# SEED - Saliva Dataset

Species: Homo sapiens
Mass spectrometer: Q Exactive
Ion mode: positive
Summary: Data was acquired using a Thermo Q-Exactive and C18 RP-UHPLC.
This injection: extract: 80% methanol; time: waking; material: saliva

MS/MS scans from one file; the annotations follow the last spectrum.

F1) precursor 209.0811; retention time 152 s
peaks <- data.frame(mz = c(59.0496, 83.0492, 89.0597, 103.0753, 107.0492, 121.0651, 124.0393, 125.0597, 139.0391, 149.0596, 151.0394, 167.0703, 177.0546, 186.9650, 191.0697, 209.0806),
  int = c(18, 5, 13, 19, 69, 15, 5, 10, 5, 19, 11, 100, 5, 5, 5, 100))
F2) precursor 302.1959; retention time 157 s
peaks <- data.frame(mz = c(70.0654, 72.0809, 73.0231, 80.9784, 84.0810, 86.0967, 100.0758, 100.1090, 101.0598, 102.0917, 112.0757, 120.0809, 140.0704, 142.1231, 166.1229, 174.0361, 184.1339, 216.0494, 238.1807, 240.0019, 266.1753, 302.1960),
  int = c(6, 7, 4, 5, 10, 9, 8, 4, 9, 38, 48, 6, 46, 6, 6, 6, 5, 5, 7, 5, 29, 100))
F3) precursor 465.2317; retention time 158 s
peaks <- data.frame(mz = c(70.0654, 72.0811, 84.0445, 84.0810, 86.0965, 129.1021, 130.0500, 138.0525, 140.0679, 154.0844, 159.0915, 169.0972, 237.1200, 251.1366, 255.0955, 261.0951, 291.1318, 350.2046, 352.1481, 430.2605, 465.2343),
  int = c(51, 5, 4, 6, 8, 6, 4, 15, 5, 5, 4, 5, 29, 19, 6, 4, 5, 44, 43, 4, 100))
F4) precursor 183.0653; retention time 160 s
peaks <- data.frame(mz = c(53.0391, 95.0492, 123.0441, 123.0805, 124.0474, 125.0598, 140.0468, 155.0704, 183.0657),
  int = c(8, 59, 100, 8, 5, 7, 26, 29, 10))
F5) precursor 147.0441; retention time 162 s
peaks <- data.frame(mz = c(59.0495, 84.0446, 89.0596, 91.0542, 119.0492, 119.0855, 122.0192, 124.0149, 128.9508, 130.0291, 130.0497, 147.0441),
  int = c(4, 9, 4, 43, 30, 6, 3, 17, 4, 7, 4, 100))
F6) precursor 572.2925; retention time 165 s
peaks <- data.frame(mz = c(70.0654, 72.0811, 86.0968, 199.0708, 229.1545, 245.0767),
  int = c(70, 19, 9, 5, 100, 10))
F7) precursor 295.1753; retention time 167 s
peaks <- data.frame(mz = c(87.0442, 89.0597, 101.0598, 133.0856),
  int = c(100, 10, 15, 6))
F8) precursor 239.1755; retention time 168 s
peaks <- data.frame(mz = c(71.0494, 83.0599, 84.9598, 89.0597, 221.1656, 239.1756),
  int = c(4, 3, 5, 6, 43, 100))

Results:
F1 (209.0811): The ion is C11H13O4+.
Peaks: m/z 209.0806 precursor; m/z 191.0697 C11H11O3+ (H2O lost); m/z 177.0546 C10H9O3+ (CH4O lost); m/z 167.0703 C9H11O3+ (C2H2O lost); m/z 151.0394 C8H7O3+ (C3H6O lost); m/z 149.0596 C9H9O2+ (C2H4O2 lost); m/z 139.0391 C7H7O3+ (C4H6O lost); m/z 125.0597 C7H9O2+ (C4H4O2 lost); m/z 121.0651 C8H9O+ (C3H4O3 lost); m/z 107.0492 C7H7O+; m/z 89.0597 C4H9O2+; m/z 83.0492 C5H7O+; m/z 59.0496 C3H7O+
F2 (302.1959): The ion is C15H28NO5+.
Peaks: m/z 302.1960 precursor; m/z 266.1753 C15H24NO3+ (2 H2O lost); m/z 238.1807 C14H24NO2+ (CH2O2 + H2O lost); m/z 184.1339 C10H18NO2+; m/z 166.1229 C10H16NO+; m/z 142.1231 C8H16NO+; m/z 140.0704 C7H10NO2+; m/z 120.0809 C8H10N+; m/z 112.0757 C6H10NO+; m/z 102.0917 C5H12NO+; m/z 101.0598 C5H9O2+; m/z 100.0758 C5H10NO+; m/z 86.0967 C5H12N+; m/z 84.0810 C5H10N+; m/z 72.0809 C4H10N+; m/z 70.0654 C4H8N+
F3 (465.2317): Likely formula C20H34N4O7 ([M+Na]+, ion C20H34N4NaO7+). (p = 0.99).
Peaks: m/z 465.2343 precursor; m/z 352.1481 C14H23N3NaO6+; m/z 350.2046 C16H29N3NaO4+; m/z 291.1318 C13H20N2NaO4+; m/z 255.0955 C9H16N2NaO5+; m/z 251.1366 C11H20N2NaO3+; m/z 169.0972 C8H13N2O2+; m/z 159.0915 C10H11N2+; m/z 154.0844 C6H13NNaO2+; m/z 140.0679 C5H11NNaO2+; m/z 138.0525 C5H9NNaO2+; m/z 130.0500 C5H8NO3+; m/z 129.1021 C6H13N2O+; m/z 86.0965 C5H12N+; m/z 84.0810 C5H10N+; m/z 84.0445 C4H6NO+; m/z 72.0811 C4H10N+; m/z 70.0654 C4H8N+
Candidates for C20H34N4O7 [M+Na]+, with the chance of each: 0.07 CCC(C)C(NC(=O)C1CCCN1C(=O)C(NC(=O)C(N)CC(=O)O)C(C)C)C(=O)O (in silico); 0.05 CC(C)CC(NC(=O)C1CCCN1C(=O)C(NC(=O)C(N)CC(=O)O)C(C)C)C(=O)O (in silico); 0.88 none of these
F4 (183.0653): Syringaldehyde, C9H10O4, [M+H]+, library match (level 2). SMILES COc1cc(C=O)cc(OC)c1O.
Peaks: m/z 183.0657 precursor; m/z 155.0704 C8H11O3+ (CO lost); m/z 140.0468 C7H8O3+•; m/z 123.0441 C7H7O2+ (C2H4O2 lost); m/z 95.0492 C6H7O+ (C3H4O3 lost); m/z 53.0391 C4H5+
F5 (147.0441): The ion is C9H7O2+. (p = 1.00).
Peaks: m/z 147.0441 precursor; m/z 119.0492 C8H7O+ (CO lost); m/z 91.0542 C7H7+ (C2O2 lost)
F6 (572.2925): The ion is C25H42N5O10+. Likely class: Carboxylic acids and derivatives. (p = 0.99).
Peaks: m/z 245.0767 C9H13N2O6+; m/z 229.1545 C11H21N2O3+; m/z 199.0708 C8H11N2O4+; m/z 86.0968 C5H12N+; m/z 72.0811 C4H10N+; m/z 70.0654 C4H8N+
F7 (295.1753): Likely formula C13H26O7 ([M+H]+, ion C13H27O7+). (p = 0.94).
Peaks: m/z 133.0856 C6H13O3+; m/z 101.0598 C5H9O2+; m/z 89.0597 C4H9O2+; m/z 87.0442 C4H7O2+
F8 (239.1755): The ion is C13H23N2O2+. (p = 0.98).
Peaks: m/z 239.1756 precursor; m/z 221.1656 C13H21N2O+ (H2O lost); m/z 83.0599 C4H7N2+; m/z 71.0494 C4H7O+
